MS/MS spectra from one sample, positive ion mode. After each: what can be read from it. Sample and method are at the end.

add_spectrum(title=1, parent_mz=382.1870, charge="1+", mz=[319.1547,283.1331,285.1851,347.1493,303.1958,365.1601,257.1540,157.1014,257.1900,255.1382,331.1912,301.1443,329.1389,349.1998], rel=[999,979,859,812,701,572,564,440,390,379,341,298,294,294], assignment=["C18H23O5+ (loss of CH5NO2)","C18H19O3+ (loss of CH9NO4)","","C19H23O6+ (loss of H2O + NH3)","","C19H25O7+ (loss of NH3)","C17H21O2+ (loss of C2H7NO5)","C12H13+","C18H25O+ (loss of CH3NO6)","C17H19O2+ (loss of C2H9NO5)","","C18H21O4+ (loss of CH7NO3)","C19H21O5+ (loss of 2 H2O + NH3)",""])
Composition C19H28NO7+; not identified further. (p = 1.00). Observed at 3.5 min.

add_spectrum(title=2, parent_mz=267.1593, charge="1+", mz=[159.1171,119.0859,203.1435,115.0756,145.1016,231.1382,221.1539,163.1119,189.1279,161.1327,107.0857,105.0701,113.0963,267.1588], rel=[999,958,936,875,755,723,706,691,612,598,445,409,366,366], assignment=["C12H15+ (loss of C3H8O4)","C9H11+ (loss of C6H12O4)","C14H19O+ (loss of CH2O2 + H2O)","C6H11O2+ (loss of C9H12O2)","C11H13+ (loss of C4H10O4)","C15H19O2+ (loss of 2 H2O)","C14H21O2+ (loss of CH2O2)","C11H15O+ (loss of C4H8O3)","C13H17O+ (loss of C2H6O3)","C12H17+ (loss of C3H6O4)","C8H11+ (loss of C7H12O4)","C8H9+ (loss of C7H14O4)","C7H13O+ (loss of C8H10O3)","precursor"])
Composition C15H23O4+; not identified further. (p = 1.00). Observed at 2.8 min.

add_spectrum(title=3, parent_mz=353.2325, charge="1+", mz=[93.0700,111.0807,205.1227,133.1016,95.0857,299.2010,207.1385,145.1015,223.1331,91.0543,159.1170,81.0702,131.0860,105.0701], rel=[999,493,214,139,125,123,113,112,111,108,104,104,99,96], assignment=["C7H9+","C7H11O+","C13H17O2+ (loss of C7H16O3)","C10H13+","C7H11+","C20H27O2+ (loss of 3 H2O)","C13H19O2+ (loss of C7H14O3)","C11H13+","C13H19O3+ (loss of C7H14O2)","C7H7+","C12H15+ (loss of C8H18O5)","C6H9+","C10H11+","C8H9+"])
Composition C20H33O5+; not identified further. (p = 1.00). Observed at 3.3 min.

add_spectrum(title=4, parent_mz=399.2284, charge="1+", mz=[168.1021,293.1862,107.0493,275.1756,108.0809,274.1440,150.0916,169.1054,294.1897,126.0916,180.1022,276.1793,108.0527,275.1481], rel=[999,394,315,158,147,135,127,105,71,38,34,30,26,24], assignment=["C9H14NO2+","C16H25N2O3+ (loss of C7H6O)","C7H7O+","C16H23N2O2+ (loss of C7H8O2)","C7H10N+","C16H20NO3+ (loss of C7H11NO)","C9H12NO+","","","","","","",""])
Likely formula C23H30N2O4 ([M+H]+, ion C23H31N2O4+). (p = 0.85). Observed at 3.8 min.

add_spectrum(title=5, parent_mz=211.1333, charge="1+", mz=[147.1172,81.0701,105.0701,119.0859,123.1171,165.1277,157.1014,91.0544,175.1122,121.1015,67.0547,133.1016,93.0700,69.0703], rel=[999,530,360,340,316,252,252,227,206,203,151,135,130,119], assignment=["C11H15+ (loss of CH2O2 + H2O)","C6H9+ (loss of C6H10O3)","C8H9+ (loss of C4H10O3)","C9H11+ (loss of C3H8O3)","C9H15+ (loss of C3H4O3)","C11H17O+ (loss of CH2O2)","C12H13+ (loss of 3 H2O)","C7H7+ (loss of C5H12O3)","C12H15O+ (loss of 2 H2O)","C9H13+ (loss of C3H6O3)","C5H7+ (loss of C7H12O3)","C10H13+ (loss of C2H6O3)","C7H9+ (loss of C5H10O3)","C5H9+ (loss of C7H10O3)"])
Composition C12H19O3+; not identified further. (p = 1.00). Observed at 3.6 min.

add_spectrum(title=6, parent_mz=261.1123, charge="1+", mz=[149.0600,124.0761,105.0700,261.1122,191.1072,138.0917,131.0495,150.0634,145.1017,83.0494,132.0574,209.1179,131.0861,121.0651], rel=[999,625,394,260,130,123,121,113,109,104,93,92,83,82], assignment=["C9H9O2+ (loss of C6H8O2)","","C8H9+ (loss of C7H8O4)","precursor","C12H15O2+ (loss of C3H2O2)","","C9H7O+ (loss of C6H10O3)","","C11H13+ (loss of C4H4O4)","C5H7O+ (loss of C10H10O3)","","","C10H11+ (loss of C5H6O4)","C8H9O+ (loss of C7H8O3)"])
Composition C15H17O4+; not identified further. (p = 1.00). Observed at 3.5 min.

add_spectrum(title=7, parent_mz=351.2283, charge="1+", mz=[226.1441,208.1337,166.1230,164.0708,351.2310,122.0968,182.1180,196.0975,148.1125,126.0917,227.1477,333.2180,291.2074,209.1377], rel=[999,618,510,342,268,247,224,217,210,156,149,125,105,92], assignment=["C12H20NO3+ (loss of C7H11NO)","C12H18NO2+ (loss of C7H13NO2)","C10H16NO+ (loss of C9H15NO3)","C9H10NO2+ (loss of C10H21NO2)","precursor","C8H12N+","C10H16NO2+ (loss of C9H15NO2)","C10H14NO3+ (loss of C9H17NO)","C10H14N+","C7H12NO+","","C19H29N2O3+ (loss of H2O)","C17H27N2O2+ (loss of C2H4O2)",""])
Formula C19H30N2O4 ([M+H]+), rings plus double bonds: 6. No structure assigned. Observed at 3.4 min.

add_spectrum(title=8, parent_mz=520.3350, charge="1+", mz=[89.0599,133.0864,177.1124,86.0966,180.1024,87.0443,70.0656,72.0812,120.0811,84.0811,361.1393,134.0897,126.0918,166.0864], rel=[999,644,118,113,112,104,70,54,51,45,44,44,37,36], assignment=["C4H9O2+","C6H13O3+","C8H17O4+","","C10H14NO2+","C4H7O2+","","","","","","","",""])
Composition C22H50NO12+; not identified further. Likely class: Organooxygen compounds. (p = 0.98). Observed at 3.0 min.

add_spectrum(title=9, parent_mz=229.1089, charge="1+", mz=[229.1087,186.1031,187.1066,201.1141,159.0919], rel=[999,455,59,50,18], assignment=["precursor","C11H12N3+ (loss of HNCO)","","C11H13N4+ (loss of CO)",""])
Likely formula C12H12N4O ([M+H]+, ion C12H13N4O+). (p = 0.72). Observed at 3.3 min.
Chance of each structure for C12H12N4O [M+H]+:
  CC1(C)CC2(C)OC(=N)C1(C#N)C2(C#N)C#N, p=0.39
  not listed, p=0.61

add_spectrum(title=10, parent_mz=621.2925, charge="1+", mz=[311.1392,148.0760,164.0707,166.0865,313.1551,140.0711,180.1022,339.1343,287.1392,452.2186,337.1186,297.1236,312.1440,436.2227], rel=[999,750,643,643,619,587,539,440,421,358,332,300,281,209], assignment=["C18H19N2O3+","C9H10NO+","C9H10NO2+","C9H12NO2+","C18H21N2O3+","C7H10NO2+","C10H14NO2+","C19H19N2O4+","C16H19N2O3+","C25H30N3O5+ (loss of C8H11NO3)","C19H17N2O4+","C17H17N2O3+","","C25H30N3O4+ (loss of C8H11NO4)"])
Likely formula C33H40N4O8 ([M+H]+, ion C33H41N4O8+). Likely class: Tetrapyrroles and derivatives. (p = 0.96). Observed at 3.3 min.

add_spectrum(title=11, parent_mz=191.0818, charge="1+", mz=[191.0820,146.0605,149.0602,131.0859,173.0717,133.0651,119.0859,105.9632,128.0197,145.1015,133.1014,164.1073,105.0701,123.0445], rel=[999,102,93,92,88,63,61,60,55,49,43,42,41,41], assignment=["precursor","C9H8NO+ (loss of CH3NO)","C9H9O2+ (loss of CH2N2)","","C10H9N2O+ (loss of H2O)","C9H9O+ (loss of CH2N2O)","C9H11+ (loss of CN2O2)","","","","","","C8H9+ (loss of C2H2N2O2)","C7H7O2+ (loss of C3H4N2)"])
Composition C10H11N2O2+; not identified further. May be an in-source fragment. (p = 0.93). Observed at 2.8 min.

add_spectrum(title=12, parent_mz=452.3127, charge="1+", mz=[452.3125,110.0715,156.0770,327.1345,406.3069,95.0605,112.0872,180.1025,407.3117,81.0702,111.0748,83.0607,326.1587,315.1683], rel=[999,789,358,164,159,98,83,82,65,58,57,57,48,46], assignment=["precursor","C5H8N3+","C6H10N3O2+","","C23H40N3O3+ (loss of CH2O2)","C5H7N2+","C5H10N3+","C10H14NO2+","","C6H9+","","C4H7N2+","",""])
Likely formula C24H41N3O5 ([M+H]+, ion C24H42N3O5+). Likely class: Carboxylic acids and derivatives. (p = 0.89). Observed at 3.6 min.
Chance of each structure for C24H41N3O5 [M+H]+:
  O=C(O)CCCCCCCCCCCCCCCCC(=O)NC(Cc1cnc[nH]1)C(=O)O (in silico), p=0.12
  O=C(CCCCCCCC1OC1CCCCCCCCO)NC(Cc1cnc[nH]1)C(=O)O (in silico), p=0.04
  not listed, p=0.84

add_spectrum(title=13, parent_mz=278.2120, charge="1+", mz=[278.2118,178.1594,101.0599,55.0548,179.1627,83.0493,59.0496], rel=[999,404,104,76,51,19,18], assignment=["precursor","C12H20N+ (loss of C5H8O2)","C5H9O2+ (loss of C12H19N)","C4H7+","","C5H7O+ (loss of C12H21NO)","C3H7O+"])
Composition C17H28NO2+; not identified further. (p = 1.00). Observed at 3.2 min.

add_spectrum(title=14, parent_mz=300.1811, charge="1+", mz=[112.0759,139.0758,219.1383,247.1330,201.1279,107.0857,265.1438,284.1286,69.0703,147.1172,199.0395,95.0856,221.1541,145.1016], rel=[999,532,407,389,386,330,258,229,199,192,176,171,164,157], assignment=["","C8H11O2+ (loss of C7H15NO3)","C14H19O2+ (loss of CH7NO3)","C15H19O3+ (loss of 2 H2O + NH3)","C14H17O+ (loss of CH9NO4)","C8H11+ (loss of C7H15NO5)","C15H21O4+ (loss of H2O + NH3)","","C5H9+","C11H15+ (loss of C4H11NO5)","","C7H11+","C14H21O2+ (loss of CH5NO3)","C11H13+ (loss of C4H13NO5)"])
Composition C15H26NO5+; not identified further. (p = 1.00). Observed at 3.6 min.

add_spectrum(title=15, parent_mz=510.3284, charge="1+", mz=[277.2166,81.0701,109.0287,180.1023,81.0337,123.1172,99.0806,95.0857,125.0965,151.1121,189.1126,71.0859,67.0546,97.1015], rel=[999,643,622,570,486,408,352,333,328,319,314,311,310,283], assignment=["C18H29O2+","C6H9+","C6H5O2+","C10H14NO2+","C5H5O+","C9H15+","C6H11O+","C7H11+","C8H13O+","C10H15O+","C9H17O4+","C5H11+","C5H7+","C7H13+"])
Composition C24H48NO10+; not identified further. (p = 0.90). Observed at 3.5 min.

add_spectrum(title=16, parent_mz=295.1544, charge="1+", mz=[149.0600,121.0651,147.0808,241.1226,113.0600,133.0652,223.1120,259.1331,107.0494,67.0546,131.0707,273.0420,150.0634,95.0493], rel=[999,546,491,283,240,229,206,204,181,129,121,116,113,108], assignment=["C9H9O2+ (loss of C7H14O3)","C8H9O+ (loss of C8H14O4)","C10H11O+ (loss of C6H12O4)","C16H17O2+ (loss of 3 H2O)","C6H9O2+ (loss of C10H14O3)","C9H9O+ (loss of C7H14O4)","C16H15O+ (loss of H8O4)","C16H19O3+ (loss of 2 H2O)","C7H7O+ (loss of C9H16O4)","C5H7+","C6H11O3+ (loss of C10H12O2)","","","C6H7O+"])
Composition C16H23O5+; not identified further. (p = 1.00). Observed at 3.2 min.

add_spectrum(title=17, parent_mz=322.2015, charge="1+", mz=[322.2014,164.0708,182.0816,126.0917,222.1492,180.1024,101.0600,86.0966,204.1385,55.0548,124.0762,198.1130,136.0761,208.0975], rel=[999,450,292,224,201,180,179,156,151,148,135,121,117,112], assignment=["precursor","C9H10NO2+ (loss of C9H18O2)","C9H12NO3+ (loss of C9H16O)","C7H12NO+ (loss of C11H16O3)","C13H20NO2+ (loss of C5H8O2)","C10H14NO2+ (loss of C8H14O2)","C5H9O2+","C5H12N+","C13H18NO+ (loss of C5H10O3)","C4H7+","C7H10NO+ (loss of C11H18O3)","C10H16NO3+ (loss of C8H12O)","C8H10NO+ (loss of C10H18O3)","C11H14NO3+ (loss of C7H14O)"])
Ion formula probably C18H28NO4+. (p = 0.85). Observed at 2.8 min.

add_spectrum(title=18, parent_mz=392.2441, charge="1+", mz=[392.2436,149.0237,180.1023,163.0755,70.0655,268.1182,112.0760,195.1386,262.1806,145.0652,81.0701,202.0846,97.0650,93.0700], rel=[999,427,367,362,275,188,184,156,136,125,121,101,94,89], assignment=["precursor","C8H5O3+","C10H14NO2+","C10H11O2+","C4H8N+","C13H18NO5+ (loss of C9H16)","C6H10NO+","C12H19O2+ (loss of C10H15NO3)","C16H24NO2+ (loss of C6H10O3)","C10H9O+","C6H9+","","C6H9O+","C7H9+"])
Composition C22H34NO5+; not identified further. (p = 0.97). Observed at 3.2 min.

add_spectrum(title=19, parent_mz=245.1388, charge="1+", mz=[191.1072,181.1227,111.0443,163.1120,227.1281,124.0873,209.1177,153.1278,145.1016,83.0493,135.1172,109.1015,67.0547,173.0967], rel=[999,814,684,650,574,487,281,261,210,181,176,170,153,151], assignment=["C12H15O2+ (loss of 3 H2O)","C11H17O2+ (loss of CH2O2 + H2O)","C6H7O2+ (loss of C6H14O3)","C11H15O+ (loss of CH6O4)","C12H19O4+ (loss of H2O)","","C12H17O3+ (loss of 2 H2O)","C10H17O+ (loss of C2H4O4)","C11H13+ (loss of CH8O5)","C5H7O+ (loss of C7H14O4)","C10H15+ (loss of C2H6O5)","C8H13+ (loss of C4H8O5)","C5H7+ (loss of C7H14O5)","C12H13O+ (loss of H8O4)"])
Likely formula C12H20O5 ([M+H]+, ion C12H21O5+). (p = 0.98). Observed at 3.3 min.
Chance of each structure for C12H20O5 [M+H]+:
  4-Oxododecanedioic acid, O=C(O)CCCCCCCC(=O)CCC(=O)O, p=0.18
  not listed, p=0.82

add_spectrum(title=20, parent_mz=314.1392, charge="1+", mz=[177.0550,121.0651,133.0652,145.0288,314.1389,178.0584,156.0770,158.0075,123.0444,108.0446,297.1122,107.0493,149.0599,122.0685], rel=[999,330,300,261,212,115,94,69,62,55,49,44,36,33], assignment=["C10H9O3+ (loss of C8H11NO)","C8H9O+ (loss of C10H11NO3)","","C9H5O2+ (loss of C9H15NO2)","precursor","","","","","","","","",""])
Tentative: feruloyltyramine (C18H19NO4, [M+H]+), COc1cc(C=CC(=O)NCCc2ccc(O)cc2)ccc1O, or a close isomer. Class: Benzenoids / Phenols. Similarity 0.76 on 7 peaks. Observed at 3.4 min.

add_spectrum(title=21, parent_mz=229.1437, charge="1+", mz=[229.1438,147.1172,165.1277,81.0701,105.0701,175.1122,123.1171,157.1014,211.1334,119.0859,148.1206,121.1015,91.0543,193.1228], rel=[999,927,427,241,188,186,176,164,160,132,127,121,108,81], assignment=["precursor","C11H15+ (loss of CH6O4)","C11H17O+ (loss of CH2O2 + H2O)","C6H9+ (loss of C6H12O4)","C8H9+ (loss of C4H12O4)","C12H15O+ (loss of 3 H2O)","C9H15+ (loss of C3H6O4)","C12H13+ (loss of H8O4)","","C9H11+ (loss of C3H10O4)","","C9H13+ (loss of C3H8O4)","C7H7+ (loss of C5H14O4)","C12H17O2+ (loss of 2 H2O)"])
Tentative: FA 12:2;O2 (C12H20O4, [M+H]+). Belongs to fatty acid. Observed at 3.7 min.

add_spectrum(title=22, parent_mz=279.1708, charge="1+", mz=[86.0966,133.1017,166.0866,120.0811,87.1000,279.1707,179.1548,101.0600,112.0760,55.0548,105.0702], rel=[999,264,120,75,57,51,44,43,30,25,23], assignment=["C5H12N+ (loss of C10H11NO3)","C10H13+ (loss of C5H10N2O3)","C9H12NO2+ (loss of C6H11NO)","C8H10N+ (loss of C7H13NO3)","","precursor","C11H19N2+ (loss of C4H4O3)","C5H9O2+ (loss of C10H14N2O)","","",""])
Likely formula C15H22N2O3 ([M+H]+, ion C15H23N2O3+). Likely class: Carboxylic acids and derivatives. (p = 0.98). Observed at 3.0 min.
Chance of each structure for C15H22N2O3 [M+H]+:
  H-Leu-Phe-OH, CC(C)CC(N)C(=O)NC(Cc1ccccc1)C(=O)O, p=0.18
  H-Ile-Phe, CCC(C)C(N)C(=O)NC(Cc1ccccc1)C(=O)O, p=0.13
  not listed, p=0.69

add_spectrum(title=23, parent_mz=607.3128, charge="1+", mz=[180.1023,464.2184,301.1552,299.1393,465.2245,348.2072,346.1919,303.1708,89.0599,406.2128,333.1840,392.1973,466.2312,421.2357], rel=[999,440,354,350,296,287,279,266,152,140,129,125,123,96], assignment=["C10H14NO2+","C26H30N3O5+ (loss of C7H13NO2)","C17H21N2O3+","C17H19N2O3+","","C22H26N3O+","C22H24N3O+","C17H23N2O3+","","C24H28N3O3+","C21H23N3O+•","C23H26N3O3+","",""])
Likely formula C33H42N4O7 ([M+H]+, ion C33H43N4O7+). Likely class: Tetrapyrroles and derivatives. (p = 0.93). Observed at 3.8 min.

add_spectrum(title=24, parent_mz=496.2911, charge="1+", mz=[383.2220,443.2433,425.2327,401.2328,355.2273,397.2378,415.2483,149.0964,365.2115,407.2221,337.2165,191.1071,384.2257,341.2115], rel=[999,656,610,557,458,392,380,377,368,307,306,293,287,279], assignment=["C24H31O4+ (loss of C2H11NO4)","C26H35O6+ (loss of 2 H2O + NH3)","C26H33O5+ (loss of H9NO3)","C24H33O5+ (loss of C2H9NO3)","C23H31O3+ (loss of C3H11NO5)","C25H33O4+ (loss of CH9NO4)","C25H35O5+ (loss of CH7NO3)","C10H13O+","C24H29O3+ (loss of C2H13NO5)","C26H31O4+ (loss of H11NO4)","C23H29O2+ (loss of C3H13NO6)","C12H15O2+","",""])
Likely formula C26H38O8 ([M+NH4]+, ion C26H42NO8+). (p = 0.98). Observed at 3.1 min.
Chance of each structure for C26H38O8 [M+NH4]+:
  C=C1CC2C(C)(CCC(=O)O)C(C(C)(C)O)CCC2(C)C2C(=O)OC(C)(C(=O)OC)C(=O)C12C, p=0.11
  C=C1CC2C(C)(CCC(=O)O)C(C(C)(C)O)CCC2(C)C2(C(=O)OC)C(=O)C(C)(O)C(=O)C12C, p=0.06
  not listed, p=0.83

add_spectrum(title=25, parent_mz=468.3073, charge="1+", mz=[156.0770,110.0715,468.3075,180.1023,157.0610,345.1810,422.3018,109.1015,347.1606,95.0606,111.0555,81.0702,95.0856,277.2162], rel=[999,971,811,440,193,107,98,94,85,76,74,73,72,67], assignment=["C6H10N3O2+","C5H8N3+","precursor","C10H14NO2+","C6H9N2O3+","","C23H40N3O4+ (loss of CH2O2)","C8H13+","","C5H7N2+","C5H7N2O+","C6H9+","C7H11+","C18H29O2+ (loss of C6H13N3O4)"])
Likely formula C24H41N3O6 ([M+H]+, ion C24H42N3O6+). Likely class: Carboxylic acids and derivatives. (p = 0.71). Observed at 3.4 min.

add_spectrum(title=26, parent_mz=333.2065, charge="1+", mz=[147.0809,133.0652,315.1959,149.0601,121.0651,93.0700,95.0856,121.1016,263.1643,148.0842,297.1853,119.0859,287.2011,107.0493], rel=[999,967,598,586,525,384,325,319,238,232,223,211,205,196], assignment=["C10H11O+ (loss of C10H18O3)","C9H9O+","C20H27O3+ (loss of H2O)","C9H9O2+ (loss of C11H20O2)","C8H9O+","C7H9+","C7H11+","C9H13+","C16H23O3+ (loss of C4H6O)","","C20H25O2+ (loss of 2 H2O)","C9H11+","C19H27O2+ (loss of CH2O2)","C7H7O+"])
Composition C20H29O4+; not identified further. (p = 1.00). Observed at 3.7 min.

add_spectrum(title=27, parent_mz=494.2755, charge="1+", mz=[99.0442,477.2488,459.2382,184.0738,71.0495,478.2521,361.2012,460.2413,247.1331,171.1171,157.1014,199.1487,273.1853,399.2169], rel=[999,650,501,274,271,218,171,160,147,139,125,119,104,100], assignment=["C5H7O2+","C26H37O8+ (loss of NH3)","C26H35O7+ (loss of H2O + NH3)","C9H12O4+•","C4H7O+","","C21H29O5+ (loss of C5H11NO3)","","C15H19O3+","C13H15+","C12H13+","C15H19+","C18H25O2+","C24H31O5+ (loss of C2H9NO3)"])
Composition C26H40NO8+; not identified further. (p = 0.99). Observed at 3.2 min.

add_spectrum(title=28, parent_mz=235.1078, charge="1+", mz=[235.1079,217.0974,191.0819,189.1027,147.0920,218.1010,192.0854,161.1075,173.0713,126.1280,86.0966,190.1062], rel=[999,626,445,110,101,87,55,30,27,17,17,15], assignment=["precursor","C12H13N2O2+ (loss of H2O)","C10H11N2O2+ (loss of C2H4O)","C11H13N2O+ (loss of CH2O2)","C9H11N2+ (loss of C3H4O3)","","","C10H13N2+ (loss of C2H2O3)","C10H9N2O+ (loss of C2H6O2)","","",""])
Composition C12H15N2O3+; not identified further. (p = 1.00). Observed at 2.8 min.

add_spectrum(title=29, parent_mz=249.1487, charge="1+", mz=[119.0858,186.0919,231.1382,189.1279,163.1119,204.1023,203.1434,145.1015,107.0857,105.0701,249.1485,185.1329,150.1279,143.0859], rel=[999,884,691,578,427,395,374,351,294,282,204,196,195,185], assignment=["C9H11+ (loss of C6H10O3)","","C15H19O2+ (loss of H2O)","C13H17O+ (loss of C2H4O2)","C11H15O+ (loss of C4H6O2)","","C14H19O+ (loss of CH2O2)","C11H13+ (loss of C4H8O3)","C8H11+ (loss of C7H10O3)","C8H9+ (loss of C7H12O3)","precursor","C14H17+ (loss of CH2O2 + H2O)","","C11H11+ (loss of C4H10O3)"])
Composition C15H21O3+; not identified further. (p = 1.00). Observed at 2.8 min.

add_spectrum(title=30, parent_mz=230.1393, charge="1+", mz=[194.1182,126.0917,212.1286,230.1396,166.1230,83.0857,135.1172,195.1216,55.0548,152.1074,138.1281,124.1125,85.0286,83.0494], rel=[999,407,374,173,171,155,153,146,126,109,90,83,71,67], assignment=["C11H16NO2+ (loss of 2 H2O)","C7H12NO+ (loss of C4H8O3)","C11H18NO3+ (loss of H2O)","precursor","C10H16NO+ (loss of CH2O2 + H2O)","C6H11+ (loss of C5H9NO4)","C10H15+ (loss of CH5NO4)","","C4H7+ (loss of C7H13NO4)","C9H14NO+ (loss of C2H6O3)","C9H16N+ (loss of C2H4O4)","C8H14N+ (loss of C3H6O4)","C4H5O2+ (loss of C7H15NO2)","C5H7O+ (loss of C6H13NO3)"])
Likely formula C11H19NO4 ([M+H]+, ion C11H20NO4+). (p = 0.86). Observed at 2.7 min.

add_spectrum(title=31, parent_mz=265.1046, charge="1+", mz=[72.0811,265.1049,166.0865,120.0811,122.0715,100.0758,55.0548,189.0551,98.0602,73.0844,187.0758,144.0482,229.0863,247.0968], rel=[999,496,152,121,115,53,51,50,49,43,33,33,28,26], assignment=["C4H10N+ (loss of C6H3N5O3)","precursor","","","C6H8N3+ (loss of C4H5N3O3)","C5H10NO+ (loss of C5H3N5O2)","C4H7+","","C5H8NO+ (loss of C5H5N5O2)","","","","",""])
Best formula C10H12N6O3 as [M+H]+; not identified further. Observed at 2.7 min.

add_spectrum(title=32, parent_mz=333.1820, charge="1+", mz=[257.1651,333.1826,301.1550,258.1686,210.1129,302.1614,232.1124,245.1286,162.0915,104.0531,120.0811,243.1497,260.1522,233.1158], rel=[999,444,280,189,146,122,73,66,59,58,57,55,53,50], assignment=["C16H21N2O+ (loss of C2H4O3)","precursor","C17H21N2O3+ (loss of CH4O)","","C11H16NO3+ (loss of C7H9NO)","","C17H14N+ (loss of CH11NO4)","C14H17N2O2+ (loss of C4H8O2)","C10H12NO+ (loss of C8H13NO3)","","C8H10N+","C15H19N2O+ (loss of C3H6O3)","",""])
Likely formula C18H24N2O4 ([M+H]+, ion C18H25N2O4+). (p = 0.96). Observed at 3.5 min.

add_spectrum(title=33, parent_mz=362.2542, charge="1+", mz=[291.1957,316.2023,81.0701,309.2063,273.1851,109.0651,93.0700,97.0649,121.1015,95.0857,107.0858,211.1334,137.0965,166.0865], rel=[999,672,584,564,350,344,323,316,309,302,296,279,269,269], assignment=["C18H27O3+ (loss of H9NO3)","","C6H9+","C18H29O4+ (loss of 2 H2O + NH3)","C18H25O2+ (loss of H11NO4)","C7H9O+","C7H9+","C6H9O+","C9H13+","C7H11+","C8H11+","","C9H13O+","C9H12NO2+ (loss of C9H24O4)"])
Composition C18H36NO6+; not identified further. (p = 1.00). Observed at 3.3 min.

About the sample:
Species: Homo sapiens
MS platform: Q Exactive
Study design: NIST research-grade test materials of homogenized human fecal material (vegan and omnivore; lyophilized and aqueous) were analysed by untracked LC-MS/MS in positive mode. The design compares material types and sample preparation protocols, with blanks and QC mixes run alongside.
Sample: method: Q Exactive, C18 reverse phase, positive mode; treatment: vegan diet; extract: methanol-water (1:1); material form: lyophilized; material: feces
Dataset: NIST Human Fecal Material Standards Positive Polarity
Repository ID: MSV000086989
